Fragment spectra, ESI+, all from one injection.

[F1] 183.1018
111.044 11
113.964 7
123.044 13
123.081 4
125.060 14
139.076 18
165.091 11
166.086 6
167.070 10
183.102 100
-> Ion formula C10H15O3+; adduct and structure open. Confidence 1.00. It comes off at 5.1 min.
Annotated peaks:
  111.044 C6H7O2+ (C4H8O lost)
  123.044 C7H7O2+ (C3H8O lost)
  123.081 C8H11O+ (C2H4O2 lost)
  125.060 C7H9O2+ (C3H6O lost)
  139.076 C8H11O2+ (C2H4O lost)
  165.091 C10H13O2+ (H2O lost)
  167.070 C9H11O3+ (CH4 lost)
  183.102 precursor

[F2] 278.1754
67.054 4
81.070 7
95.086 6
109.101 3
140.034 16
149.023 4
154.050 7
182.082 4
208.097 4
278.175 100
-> Likely formula C16H23NO3 ([M+H]+, ion C16H24NO3+). Confidence 0.99. It comes off at 5.7 min.
Ranked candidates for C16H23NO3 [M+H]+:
  Cordypyridone B, C=CC1(C)CC(C)CC(C)C1c1c(O)ccn(O)c1=O (18%)
  CC1CC(C)C2c3c(ccn(O)c3=O)OC(C)C2(C)C1 (8%)
  Asperpyridone A, COn1ccc2c(c1=O)C1C(C)CC(C)CC1C(C)O2 (4%)
  Hypocrellutin A, CC1CC(C)C2c3c(ccn(O)c3=O)OC(C)(C1)C2C (4%)
  Methyl pyridoxatin, C=CC1CC(C)CC(C)C1c1c(O)ccn(OC)c1=O (3%)
  not listed (63%)
Annotated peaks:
  67.054 C5H7+
  81.070 C6H9+
  95.086 C7H11+
  109.101 C8H13+
  140.034 C6H6NO3+
  149.023 C8H5O3+
  154.050 C7H8NO3+
  182.082 C9H12NO3+ (C7H12 lost)
  208.097 C11H14NO3+ (C5H10 lost)
  278.175 precursor

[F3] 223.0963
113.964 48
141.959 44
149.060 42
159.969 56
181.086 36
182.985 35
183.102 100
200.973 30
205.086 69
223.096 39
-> Likely formula C12H14O4 ([M+H]+, ion C12H15O4+). Confidence 0.97. It comes off at 6.1 min.
Annotated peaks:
  149.060 C9H9O2+ (C3H6O2 lost)
  181.086 C10H13O3+ (C2H2O lost)
  205.086 C12H13O3+ (H2O lost)
  223.096 precursor

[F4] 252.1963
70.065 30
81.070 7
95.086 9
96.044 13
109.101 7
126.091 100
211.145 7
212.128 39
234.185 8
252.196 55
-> Ion formula C15H26NO2+; adduct and structure open. Confidence 1.00. It comes off at 7.1 min.
Annotated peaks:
  70.065 C4H8N+
  81.070 C6H9+
  95.086 C7H11+
  96.044 C5H6NO+
  109.101 C8H13+
  126.091 C7H12NO+
  234.185 C15H24NO+ (H2O lost)
  252.196 precursor

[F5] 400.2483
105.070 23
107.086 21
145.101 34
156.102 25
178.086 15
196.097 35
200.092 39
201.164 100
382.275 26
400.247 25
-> Likely formula C24H33NO4 ([M+H]+, ion C24H34NO4+). Confidence 0.98. It comes off at 7.2 min.
Ranked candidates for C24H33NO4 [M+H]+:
  CC=CC=CC1C=CC2CC(C)CCC2C1(C)C(=O)C1C(=O)NC(C(C)O)C1=O (17%)
  CC=CC=CC1C=CC2CC(C)CCC2C1(C)C(=O)C1=C(O)C(CO)N(C)C1=O (in silico) (7%)
  not listed (76%)
Annotated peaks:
  105.070 C8H9+
  107.086 C8H11+
  145.101 C11H13+
  156.102 C8H14NO2+
  178.086 C10H12NO2+
  196.097 C10H14NO3+
  200.092 C9H14NO4+
  201.164 C15H21+
  400.247 precursor

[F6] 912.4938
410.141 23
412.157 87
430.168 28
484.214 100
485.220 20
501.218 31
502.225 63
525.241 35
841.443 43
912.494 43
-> No annotation. It comes off at 7.4 min.

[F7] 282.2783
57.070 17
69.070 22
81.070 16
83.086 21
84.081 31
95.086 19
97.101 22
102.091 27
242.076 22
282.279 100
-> Ion formula C18H36NO+; adduct and structure open. Confidence 0.99. It comes off at 7.4 min.
Annotated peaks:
  57.070 C4H9+
  69.070 C5H9+
  81.070 C6H9+
  83.086 C6H11+
  84.081 C5H10N+
  95.086 C7H11+
  97.101 C7H13+
  102.091 C5H12NO+
  282.279 precursor

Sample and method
Mass spectrometer: Q Exactive
Preparation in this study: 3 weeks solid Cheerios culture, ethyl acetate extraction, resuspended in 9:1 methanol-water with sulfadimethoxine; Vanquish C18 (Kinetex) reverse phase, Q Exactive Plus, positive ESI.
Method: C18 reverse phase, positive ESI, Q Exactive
Material: fungal culture extract
Run type: medium control
Extract: ethyl acetate
Time: 3 weeks
Study: Chemical and Genetic Fungal Diversity
